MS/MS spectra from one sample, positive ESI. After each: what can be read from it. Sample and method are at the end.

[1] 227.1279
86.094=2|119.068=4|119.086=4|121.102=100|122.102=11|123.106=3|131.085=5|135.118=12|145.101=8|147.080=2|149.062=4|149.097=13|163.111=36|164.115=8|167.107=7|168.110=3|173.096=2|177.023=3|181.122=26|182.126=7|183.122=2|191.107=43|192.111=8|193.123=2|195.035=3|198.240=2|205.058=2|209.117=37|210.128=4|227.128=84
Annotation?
C12H19O4+; most likely C12H18O4 as [M+H]+. No structure assigned. It comes off at 139 s.
Peak assignments: 119.086 C9H11+; 121.102 C9H13+; 131.085 C10H11+; 145.101 C11H13+; 149.097 C10H13O+; 163.111 C11H15O+; 167.107 C10H15O2+; 181.122 C11H17O2+; 191.107 C12H15O2+; 209.117 C12H17O3+; 227.128 precursor
Structure candidates for C12H18O4 [M+H]+, most likely first: 0.12 O=C(O)CC1CCC2C(CC(=O)O)CCC12; 0.06 2-[3-(carboxymethyl)-2-bicyclo[2.2.2]octanyl]acetic acid, O=C(O)CC1C2CCC(CC2)C1CC(=O)O; 0.82 not listed

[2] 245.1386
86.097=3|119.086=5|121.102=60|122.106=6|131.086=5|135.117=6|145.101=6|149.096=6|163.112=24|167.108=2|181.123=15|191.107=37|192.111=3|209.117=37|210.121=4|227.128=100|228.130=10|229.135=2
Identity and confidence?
C12H21O5+; most likely C12H20O5 as [M+H]+. No structure assigned. It comes off at 139 s.
Peak assignments: 119.086 C9H11+; 121.102 C9H13+; 131.086 C10H11+; 135.117 C10H15+; 145.101 C11H13+; 149.096 C10H13O+; 163.112 C11H15O+; 181.123 C11H17O2+; 191.107 C12H15O2+; 209.117 C12H17O3+; 227.128 C12H19O4+

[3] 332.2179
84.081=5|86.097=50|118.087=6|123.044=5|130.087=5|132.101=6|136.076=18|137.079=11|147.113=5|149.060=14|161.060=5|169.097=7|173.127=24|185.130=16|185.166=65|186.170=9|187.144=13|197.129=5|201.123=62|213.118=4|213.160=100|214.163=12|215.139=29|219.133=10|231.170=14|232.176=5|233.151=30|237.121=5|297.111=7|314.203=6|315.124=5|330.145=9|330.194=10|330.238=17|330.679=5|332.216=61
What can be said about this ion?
C15H30N3O5+; most likely C15H29N3O5 as [M+H]+. No structure assigned. It comes off at 120 s.
Peak assignments: 84.081 C5H10N+; 86.097 C5H12N+; 118.087 C5H12NO2+; 123.044 C7H7O2+; 130.087 C6H12NO2+; 132.101 C6H14NO2+; 136.076 C8H10NO+; 147.113 C6H15N2O2+; 149.060 C9H9O2+; 161.060 C10H9O2+; 169.097 C8H13N2O2+; 185.166 C10H21N2O+; 187.144 C9H19N2O2+; 197.129 C10H17N2O2+; 201.123 C9H17N2O3+; 213.160 C11H21N2O2+; 215.139 C10H19N2O3+; 219.133 C9H19N2O4+; 231.170 C11H23N2O3+; 332.216 precursor

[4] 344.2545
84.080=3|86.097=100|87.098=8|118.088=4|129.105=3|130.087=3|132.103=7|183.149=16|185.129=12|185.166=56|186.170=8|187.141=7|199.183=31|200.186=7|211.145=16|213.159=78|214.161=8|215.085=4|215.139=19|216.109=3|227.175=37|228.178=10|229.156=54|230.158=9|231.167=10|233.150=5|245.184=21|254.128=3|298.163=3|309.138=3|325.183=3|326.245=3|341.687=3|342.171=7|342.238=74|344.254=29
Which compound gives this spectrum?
C17H34N3O4+; most likely C17H33N3O4 as [M+H]+. No structure assigned. It comes off at 145 s.
Peak assignments: 86.097 C5H12N+; 183.149 C10H19N2O+; 185.129 C9H17N2O2+; 185.166 C10H21N2O+; 213.159 C11H21N2O2+; 215.139 C10H19N2O3+; 227.175 C12H23N2O2+; 233.150 C10H21N2O4+; 344.254 precursor

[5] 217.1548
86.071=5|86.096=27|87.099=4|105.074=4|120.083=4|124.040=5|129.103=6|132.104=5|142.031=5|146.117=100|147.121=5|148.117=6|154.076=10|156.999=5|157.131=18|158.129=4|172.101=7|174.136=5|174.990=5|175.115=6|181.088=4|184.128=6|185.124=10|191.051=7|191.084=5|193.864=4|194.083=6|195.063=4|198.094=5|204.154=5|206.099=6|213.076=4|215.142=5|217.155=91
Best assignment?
C10H21N2O3+; most likely C10H20N2O3 as [M+H]+. No structure assigned. Class: Carboxylic acids and derivatives. It comes off at 116 s.
Peak assignments: 86.096 C5H12N+; 129.103 C6H13N2O+; 146.117 C7H16NO2+; 217.155 precursor
Structure candidates for C10H20N2O3 [M+H]+, most likely first: 0.07 COC(=O)C(CC(C)C)NC(=O)C(C)N (in silico); 0.05 CCC(C)C(NC(=O)C(C)N)C(=O)OC (in silico); 0.88 not listed

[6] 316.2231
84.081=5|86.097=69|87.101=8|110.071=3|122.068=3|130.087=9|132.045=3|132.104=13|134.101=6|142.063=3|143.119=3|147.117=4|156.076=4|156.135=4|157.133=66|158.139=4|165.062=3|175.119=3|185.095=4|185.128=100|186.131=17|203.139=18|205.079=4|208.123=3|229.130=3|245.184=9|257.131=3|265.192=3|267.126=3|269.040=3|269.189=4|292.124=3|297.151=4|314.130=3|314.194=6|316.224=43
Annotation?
C15H30N3O4+; most likely C15H29N3O4 as [M+H]+. No structure assigned. It comes off at 143 s.
Peak assignments: 84.081 C5H10N+; 86.097 C5H12N+; 130.087 C6H12NO2+; 147.117 C11H15+; 157.133 C8H17N2O+; 185.128 C9H17N2O2+; 203.139 C9H19N2O3+; 316.224 precursor

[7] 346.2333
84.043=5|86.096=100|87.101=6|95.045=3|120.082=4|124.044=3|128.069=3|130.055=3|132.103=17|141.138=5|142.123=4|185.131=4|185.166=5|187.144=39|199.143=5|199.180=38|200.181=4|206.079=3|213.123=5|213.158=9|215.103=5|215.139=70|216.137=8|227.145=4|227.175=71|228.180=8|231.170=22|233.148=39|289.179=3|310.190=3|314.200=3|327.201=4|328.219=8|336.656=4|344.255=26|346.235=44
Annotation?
C16H32N3O5+; most likely C16H31N3O5 as [M+H]+. No structure assigned. Class: Polypeptides. It comes off at 143 s.
Peak assignments: 86.096 C5H12N+; 132.103 C6H14NO2+; 141.138 C8H17N2+; 142.123 C8H16NO+; 185.166 C10H21N2O+; 187.144 C9H19N2O2+; 199.143 C10H19N2O2+; 199.180 C11H23N2O+; 213.123 C10H17N2O3+; 215.103 C9H15N2O4+; 215.139 C10H19N2O3+; 216.137 C14H18NO+; 227.175 C12H23N2O2+; 231.170 C11H23N2O3+; 346.235 precursor

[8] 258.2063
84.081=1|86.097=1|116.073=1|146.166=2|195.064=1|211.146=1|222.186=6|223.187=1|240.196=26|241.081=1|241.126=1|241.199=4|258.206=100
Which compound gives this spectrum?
C14H28NO3+; most likely C14H27NO3 as [M+H]+. No structure assigned. It comes off at 135 s.
Peak assignments: 84.081 C5H10N+; 86.097 C5H12N+; 240.196 C14H26NO2+; 258.206 precursor
Structure candidates for C14H27NO3 [M+H]+, most likely first: 0.21 CC1NC(CCCCCCCC(=O)O)CCC1O; 0.79 not listed

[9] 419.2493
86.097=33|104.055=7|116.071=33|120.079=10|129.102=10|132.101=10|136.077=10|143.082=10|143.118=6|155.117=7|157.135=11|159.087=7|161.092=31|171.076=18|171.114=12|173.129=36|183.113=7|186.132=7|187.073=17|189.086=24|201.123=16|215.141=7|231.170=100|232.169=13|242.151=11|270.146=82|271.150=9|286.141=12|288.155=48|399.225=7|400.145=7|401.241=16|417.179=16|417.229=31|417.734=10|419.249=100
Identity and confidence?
C18H35N4O7+; most likely C18H34N4O7 as [M+H]+. No structure assigned. It comes off at 118 s.
Peak assignments: 86.097 C5H12N+; 116.071 C5H10NO2+; 129.102 C6H13N2O+; 132.101 C6H14NO2+; 136.077 C8H10NO+; 143.082 C6H11N2O2+; 143.118 C7H15N2O+; 155.117 C8H15N2O+; 159.087 C5H11N4O2+; 161.092 C6H13N2O3+; 171.076 C7H11N2O3+; 173.129 C8H17N2O2+; 183.113 C9H15N2O2+; 201.123 C9H17N2O3+; 231.170 C11H23N2O3+; 232.169 C15H22NO+; 242.151 C11H20N3O3+; 270.146 C12H20N3O4+; 286.141 C14H22O6+•; 288.155 C12H22N3O5+; 401.241 C18H33N4O6+; 419.249 precursor
Structure candidates for C18H34N4O7 [M+H]+, most likely first: 0.13 CC(C)CC(NC(=O)C(NC(=O)C(NC(=O)C(N)CO)C(C)O)C(C)C)C(=O)O; 0.87 not listed

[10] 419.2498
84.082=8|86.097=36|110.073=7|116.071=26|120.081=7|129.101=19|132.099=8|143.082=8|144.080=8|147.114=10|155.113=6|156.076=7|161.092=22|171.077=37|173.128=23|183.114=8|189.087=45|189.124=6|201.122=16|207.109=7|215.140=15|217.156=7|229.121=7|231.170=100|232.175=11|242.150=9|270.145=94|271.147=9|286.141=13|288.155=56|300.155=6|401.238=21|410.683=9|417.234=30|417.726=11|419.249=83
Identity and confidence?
C18H35N4O7+; most likely C18H34N4O7 as [M+H]+. No structure assigned. It comes off at 117 s.
Peak assignments: 86.097 C5H12N+; 116.071 C5H10NO2+; 120.081 C8H10N+; 129.101 C6H13N2O+; 143.082 C6H11N2O2+; 147.114 C6H15N2O2+; 156.076 C6H10N3O2+; 161.092 C6H13N2O3+; 171.077 C7H11N2O3+; 173.128 C8H17N2O2+; 183.114 C9H15N2O2+; 189.087 C7H13N2O4+; 189.124 C8H17N2O3+; 207.109 C6H15N4O4+; 231.170 C11H23N2O3+; 242.150 C11H20N3O3+; 270.145 C12H20N3O4+; 286.141 C14H22O6+•; 288.155 C12H22N3O5+; 300.155 C13H22N3O5+; 401.238 C18H33N4O6+; 419.249 precursor
Structure candidates for C18H34N4O7 [M+H]+, most likely first: 0.13 CC(C)CC(NC(=O)C(NC(=O)C(NC(=O)C(N)CO)C(C)O)C(C)C)C(=O)O; 0.87 not listed

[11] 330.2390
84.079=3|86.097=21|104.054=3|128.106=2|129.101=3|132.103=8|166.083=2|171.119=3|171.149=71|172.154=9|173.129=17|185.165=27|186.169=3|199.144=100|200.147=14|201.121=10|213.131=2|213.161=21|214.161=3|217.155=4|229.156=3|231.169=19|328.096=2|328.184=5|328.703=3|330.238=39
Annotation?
C16H32N3O4+; most likely C16H31N3O4 as [M+H]+. No structure assigned. It comes off at 133 s.
Peak assignments: 86.097 C5H12N+; 132.103 C6H14NO2+; 171.149 C9H19N2O+; 173.129 C8H17N2O2+; 185.165 C10H21N2O+; 199.144 C10H19N2O2+; 213.161 C11H21N2O2+; 217.155 C10H21N2O3+; 330.238 precursor
Structure candidates for C16H31N3O4 [M+H]+, most likely first: 0.08 Leu-Val-Val, CC(C)CC(N)C(=O)NC(C(=O)NC(C(=O)O)C(C)C)C(C)C; 0.04 Ile-Val-Val, CCC(C)C(N)C(=O)NC(C(=O)NC(C(=O)O)C(C)C)C(C)C; 0.88 not listed

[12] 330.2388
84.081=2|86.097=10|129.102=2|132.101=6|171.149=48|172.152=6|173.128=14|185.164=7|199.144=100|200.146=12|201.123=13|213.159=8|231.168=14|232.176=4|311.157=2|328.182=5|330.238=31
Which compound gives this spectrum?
C16H32N3O4+; most likely C16H31N3O4 as [M+H]+. No structure assigned. It comes off at 132 s.
Peak assignments: 86.097 C5H12N+; 132.101 C6H14NO2+; 171.149 C9H19N2O+; 173.128 C8H17N2O2+; 185.164 C10H21N2O+; 199.144 C10H19N2O2+; 201.123 C9H17N2O3+; 213.159 C11H21N2O2+; 330.238 precursor
Structure candidates for C16H31N3O4 [M+H]+, most likely first: 0.16 Val-Val-Ile, CCC(C)C(NC(=O)C(NC(=O)C(N)C(C)C)C(C)C)C(=O)O; 0.12 Val-Val-Leu, CC(C)CC(NC(=O)C(NC(=O)C(N)C(C)C)C(C)C)C(=O)O; 0.72 not listed

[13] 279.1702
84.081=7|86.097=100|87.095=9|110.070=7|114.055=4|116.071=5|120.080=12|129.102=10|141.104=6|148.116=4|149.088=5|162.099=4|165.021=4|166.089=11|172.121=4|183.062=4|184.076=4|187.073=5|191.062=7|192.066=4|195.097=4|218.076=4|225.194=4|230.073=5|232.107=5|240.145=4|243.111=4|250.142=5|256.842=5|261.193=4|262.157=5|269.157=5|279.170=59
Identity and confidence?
C15H23N2O3+; most likely C15H22N2O3 as [M+H]+. No structure assigned. Class: Carboxylic acids and derivatives. It comes off at 135 s.
Peak assignments: 84.081 C5H10N+; 86.097 C5H12N+; 114.055 C5H8NO2+; 116.071 C5H10NO2+; 120.080 C8H10N+; 129.102 C6H13N2O+; 184.076 C12H10NO+; 279.170 precursor
Structure candidates for C15H22N2O3 [M+H]+, most likely first: 0.20 H-Leu-Phe-OH, CC(C)CC(N)C(=O)NC(Cc1ccccc1)C(=O)O; 0.04 H-Ile-Phe, CCC(C)C(N)C(=O)NC(Cc1ccccc1)C(=O)O; 0.76 not listed

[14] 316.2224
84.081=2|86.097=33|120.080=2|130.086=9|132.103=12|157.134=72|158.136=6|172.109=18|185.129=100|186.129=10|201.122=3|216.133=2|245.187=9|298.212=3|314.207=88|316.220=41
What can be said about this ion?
C15H30N3O4+; most likely C15H29N3O4 as [M+H]+. No structure assigned. It comes off at 145 s.
Peak assignments: 86.097 C5H12N+; 130.086 C6H12NO2+; 132.103 C6H14NO2+; 157.134 C8H17N2O+; 185.129 C9H17N2O2+; 245.187 C12H25N2O3+; 316.220 precursor
Structure candidates for C15H29N3O4 [M+H]+, most likely first: 0.06 Ala-Leu-Leu, CC(C)CC(NC(=O)C(CC(C)C)NC(=O)C(C)N)C(=O)O; 0.04 Ala-Ile-Ile, CCC(C)C(NC(=O)C(NC(=O)C(C)N)C(C)CC)C(=O)O; 0.03 Ala-Leu-Ile, CCC(C)C(NC(=O)C(CC(C)C)NC(=O)C(C)N)C(=O)O; 0.03 Ala-Ile-Leu, CCC(C)C(NC(=O)C(C)N)C(=O)NC(CC(C)C)C(=O)O; 0.84 not listed

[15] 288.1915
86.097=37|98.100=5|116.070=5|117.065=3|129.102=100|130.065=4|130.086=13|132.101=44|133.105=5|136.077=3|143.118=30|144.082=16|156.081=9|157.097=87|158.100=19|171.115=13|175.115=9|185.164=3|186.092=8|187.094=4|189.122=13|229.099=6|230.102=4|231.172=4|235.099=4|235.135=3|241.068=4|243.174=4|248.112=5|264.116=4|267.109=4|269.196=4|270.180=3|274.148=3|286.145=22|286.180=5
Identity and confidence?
C13H26N3O4+; most likely C13H25N3O4 as [M+H]+. No structure assigned. It comes off at 115 s.
Peak assignments: 86.097 C5H12N+; 116.070 C5H10NO2+; 129.102 C6H13N2O+; 130.065 C9H8N+; 130.086 C6H12NO2+; 132.101 C6H14NO2+; 143.118 C7H15N2O+; 156.081 C11H10N+; 157.097 C7H13N2O2+
Structure candidates for C13H25N3O4 [M+H]+, most likely first: 0.16 Gly-Val-Leu, CC(C)CC(NC(=O)C(NC(=O)CN)C(C)C)C(=O)O; 0.11 Gly-Leu-Val, CC(C)CC(NC(=O)CN)C(=O)NC(C(=O)O)C(C)C; 0.09 Gly-Val-Ile, CCC(C)C(NC(=O)C(NC(=O)CN)C(C)C)C(=O)O; 0.07 Gly-Ile-Val, CCC(C)C(NC(=O)CN)C(=O)NC(C(=O)O)C(C)C; 0.57 not listed

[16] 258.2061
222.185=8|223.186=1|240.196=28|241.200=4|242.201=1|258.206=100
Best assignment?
C14H28NO3+; most likely C14H27NO3 as [M+H]+. No structure assigned. It comes off at 136 s.
Peak assignments: 222.185 C14H24NO+; 240.196 C14H26NO2+; 258.206 precursor
Structure candidates for C14H27NO3 [M+H]+, most likely first: 0.21 CC1NC(CCCCCCCC(=O)O)CCC1O; 0.79 not listed

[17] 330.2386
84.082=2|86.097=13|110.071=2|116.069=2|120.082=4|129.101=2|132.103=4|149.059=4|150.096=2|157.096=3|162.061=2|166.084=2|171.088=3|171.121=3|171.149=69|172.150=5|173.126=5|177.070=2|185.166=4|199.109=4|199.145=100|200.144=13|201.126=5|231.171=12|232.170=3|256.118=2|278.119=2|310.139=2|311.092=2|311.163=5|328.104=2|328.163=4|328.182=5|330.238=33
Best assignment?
C16H32N3O4+; most likely C16H31N3O4 as [M+H]+. No structure assigned. It comes off at 131 s.
Peak assignments: 86.097 C5H12N+; 171.149 C9H19N2O+; 199.145 C10H19N2O2+; 200.144 C14H18N+; 231.171 C11H23N2O3+; 330.238 precursor
Structure candidates for C16H31N3O4 [M+H]+, most likely first: 0.06 Val-Val-Ile, CCC(C)C(NC(=O)C(NC(=O)C(N)C(C)C)C(C)C)C(=O)O; 0.05 Val-Val-Leu, CC(C)CC(NC(=O)C(NC(=O)C(N)C(C)C)C(C)C)C(=O)O; 0.89 not listed

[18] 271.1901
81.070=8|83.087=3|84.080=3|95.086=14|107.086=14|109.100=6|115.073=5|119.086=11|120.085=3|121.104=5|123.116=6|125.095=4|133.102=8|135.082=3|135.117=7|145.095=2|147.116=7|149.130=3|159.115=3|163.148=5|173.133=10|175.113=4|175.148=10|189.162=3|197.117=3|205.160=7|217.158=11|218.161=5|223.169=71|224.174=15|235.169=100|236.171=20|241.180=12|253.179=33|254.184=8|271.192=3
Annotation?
C15H27O4+; most likely C15H26O4 as [M+H]+. No structure assigned. It comes off at 136 s.
Peak assignments: 81.070 C6H9+; 95.086 C7H11+; 107.086 C8H11+; 119.086 C9H11+; 123.116 C9H15+; 133.102 C10H13+; 135.117 C10H15+; 147.116 C11H15+; 163.148 C12H19+; 173.133 C13H17+; 175.148 C13H19+; 217.158 C15H21O+; 223.169 C14H23O2+; 235.169 C15H23O2+; 241.180 C14H25O3+; 253.179 C15H25O3+; 271.192 precursor

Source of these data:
Organism or sample type: Mus musculus
Mass spectrometer: maXis
Study design: Metabolomics of a mouse model of autism induced by maternal immune stimulation (poly I:C) in pregnant mice, with offspring or dams carrying or not Streptococcus colonization. Many tissues and biofluids (feces, brain, liver, placenta, intestine, serum, urine) were sampled.
This injection: treatment: poly I:C, no Streptococcus; material: cecum
Dataset: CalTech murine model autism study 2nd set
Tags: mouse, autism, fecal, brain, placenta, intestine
